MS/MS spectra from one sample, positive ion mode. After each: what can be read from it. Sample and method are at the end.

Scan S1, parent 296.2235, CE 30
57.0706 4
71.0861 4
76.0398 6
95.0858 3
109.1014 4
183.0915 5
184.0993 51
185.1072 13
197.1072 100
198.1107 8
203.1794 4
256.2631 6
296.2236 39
No annotation. tR 14.0 min.

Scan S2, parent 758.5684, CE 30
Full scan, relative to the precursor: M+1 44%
86.0968 5 C5H12N+
184.0731 100 C5H15NO4P+
[M+H]+ of PC 34:2, C42H80NO8P (rule-based lipid annotation). Only the total of carbons and double bonds is known. tR 13.9 min.

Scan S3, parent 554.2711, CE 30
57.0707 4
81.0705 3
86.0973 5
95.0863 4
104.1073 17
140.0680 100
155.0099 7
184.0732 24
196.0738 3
Unassigned. tR 13.6 min.

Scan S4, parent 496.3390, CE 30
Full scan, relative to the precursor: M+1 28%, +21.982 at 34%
86.0969 11 C5H12N+
104.1072 76 C5H14NO+
184.0732 100 C5H15NO4P+
185.0768 5
478.3281 3
[M+H]+ of LPC 16:0, C24H50NO7P (rule-based lipid annotation). Branching and the place of the chain on the backbone are not determined. tR 13.8 min.

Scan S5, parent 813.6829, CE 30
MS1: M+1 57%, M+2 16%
86.0968 5 C5H12N+
184.0732 100 C5H15NO4P+
sphingomyelin; SM 42:2;O2; C47H93N2O6P; [M+H]+. Sum composition; the individual chains are not resolved. tR 13.7 min.

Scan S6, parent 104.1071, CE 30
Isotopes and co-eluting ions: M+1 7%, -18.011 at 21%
58.0659 31 C3H8N+ loss of C2H6O
60.0815 13 C3H10N+ loss of C2H4O
61.0114 1
64.0164 1
69.0342 1
86.0604 2
87.0445 6
104.1072 100 precursor
Ion formula C5H14NO+; adduct and structure open. Possibly formed in the source. (p = 1.00). tR 13.9 min.

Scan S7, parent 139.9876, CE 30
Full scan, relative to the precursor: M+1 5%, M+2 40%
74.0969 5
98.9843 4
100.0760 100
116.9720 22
No annotation. tR 13.7 min.

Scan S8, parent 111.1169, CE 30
55.0550 25 C4H7+ loss of C4H8
68.0500 5
69.0705 100 C5H9+ loss of C3H6
70.0738 4
83.0863 4
88.0046 18
89.0021 4
97.0098 32
98.0074 9
106.0151 6
Ion formula C8H15+; adduct and structure open. (p = 0.99). tR 14.0 min.

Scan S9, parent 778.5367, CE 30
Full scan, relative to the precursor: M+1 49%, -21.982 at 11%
86.0968 6 C5H12N+
184.0731 100 C5H15NO4P+
Fragments are those of a phosphatidylcholine. Mass fits PC 36:6, C44H76NO8P, as [M+H]+. tR 13.9 min.

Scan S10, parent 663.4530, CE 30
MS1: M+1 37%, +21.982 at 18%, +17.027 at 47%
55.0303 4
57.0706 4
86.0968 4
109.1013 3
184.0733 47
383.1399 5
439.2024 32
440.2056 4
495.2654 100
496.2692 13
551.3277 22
Unknown. tR 13.8 min.

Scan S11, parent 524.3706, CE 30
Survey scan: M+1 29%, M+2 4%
86.0968 10 C5H12N+
104.1072 75 C5H14NO+
184.0732 100 C5H15NO4P+
185.0766 3
341.3043 3
506.3598 4 C26H53NO6P+ loss of H2O
Level 3: LPC 18:0 | C26H54NO7P | [M+H]+. The spectrum gives chain length, not branching or attachment site. tR 13.6 min.

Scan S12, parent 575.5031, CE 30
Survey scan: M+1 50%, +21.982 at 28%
55.0550 24 C4H7+
57.0706 66 C4H9+
67.0549 57 C5H7+
69.0705 54 C5H9+
71.0861 63 C5H11+
79.0546 12 C6H7+
81.0704 92 C6H9+
82.0737 4
83.0860 63 C6H11+
85.1016 36 C6H13+
86.0969 5
91.0547 6 C7H7+
93.0702 25 C7H9+
95.0859 100 C7H11+
96.0891 6
97.0651 4 C6H9O+
97.1015 52 C7H13+
99.0808 5 C6H11O+
104.1072 14
105.0702 8 C8H9+
107.0858 14 C8H11+
109.1014 53 C8H13+
111.1169 21 C8H15+
119.0856 6 C9H11+
121.1013 26 C9H13+
123.1168 29 C9H15+
133.1011 8 C10H13+
135.1164 19 C10H15+
137.1329 10 C10H17+
147.1167 6 C11H15+
149.1323 9 C11H17+
151.1476 5 C11H19+
161.1325 6 C12H17+
184.0732 21 C9H12O4+•
575.5026 11 precursor
C37H67O4+; most likely C37H68O5 as [M+H-H2O]+. No structure assigned. (p = 0.94). tR 13.7 min.

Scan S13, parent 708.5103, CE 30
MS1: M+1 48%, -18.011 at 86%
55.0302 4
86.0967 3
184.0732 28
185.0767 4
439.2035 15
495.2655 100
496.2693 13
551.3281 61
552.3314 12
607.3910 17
No annotation. tR 13.9 min.

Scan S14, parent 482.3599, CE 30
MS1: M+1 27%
57.0706 4 C4H9+
71.0861 4 C5H11+
86.0968 8 C5H12N+
104.1072 100 C5H14NO+
124.9997 3 C2H6O4P+
184.0732 18 C5H15NO4P+
341.3044 23
342.3073 3
482.3597 4 precursor
C24H52NO6P, seen as [M+H]+: LPC O-16:0. Branching and the place of the chain on the backbone are not determined. tR 14.0 min.

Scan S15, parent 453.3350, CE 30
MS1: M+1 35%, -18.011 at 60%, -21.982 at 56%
69.0706 37 C5H9+
81.0703 30 C6H9+
83.0859 27 C6H11+
93.0704 27 C7H9+
95.0859 51 C7H11+
107.0856 40 C8H11+
109.1014 100 C8H13+
119.0855 23 C9H11+
121.1013 31 C9H13+
123.1169 35 C9H15+
127.1121 25 C8H15O+
133.1010 42 C10H13+
135.1167 43 C10H15+
145.1010 36 C11H13+
147.1169 24 C11H15+
149.1323 31 C11H17+
157.1017 17 C12H13+
159.1167 68 C12H15+
171.1164 28 C13H15+
173.1322 25 C13H17+
184.0732 23
185.1319 24 C14H17+
187.0365 88
187.1479 59 C14H19+
197.1322 23 C15H17+
199.1479 30 C15H19+
201.1645 15 C15H21+
213.1639 23 C16H21+
227.1801 15 C17H23+
253.1941 45
255.2115 17 C19H27+ loss of C11H18O3
257.2259 21 C19H29+ loss of C11H16O3
269.2261 62 C20H29+ loss of C10H16O3
297.2209 22 C21H29O+ loss of C9H16O2
391.3372 34 C29H43+ loss of CH2O3
409.3478 17 C29H45O+ loss of CO2
Ion formula C30H45O3+; adduct and structure open. (p = 0.92). tR 13.9 min.

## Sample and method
Source: Mus musculus
MS platform: Thermo Q Exactive Orbitrap
Study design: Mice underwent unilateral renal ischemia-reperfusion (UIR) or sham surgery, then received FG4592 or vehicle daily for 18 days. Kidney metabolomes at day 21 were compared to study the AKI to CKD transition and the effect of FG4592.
Method: positive mode
Time: day 21 after surgery
Strain: C57BL/6
Treatment: sham surgery
Material: kidney
Dataset: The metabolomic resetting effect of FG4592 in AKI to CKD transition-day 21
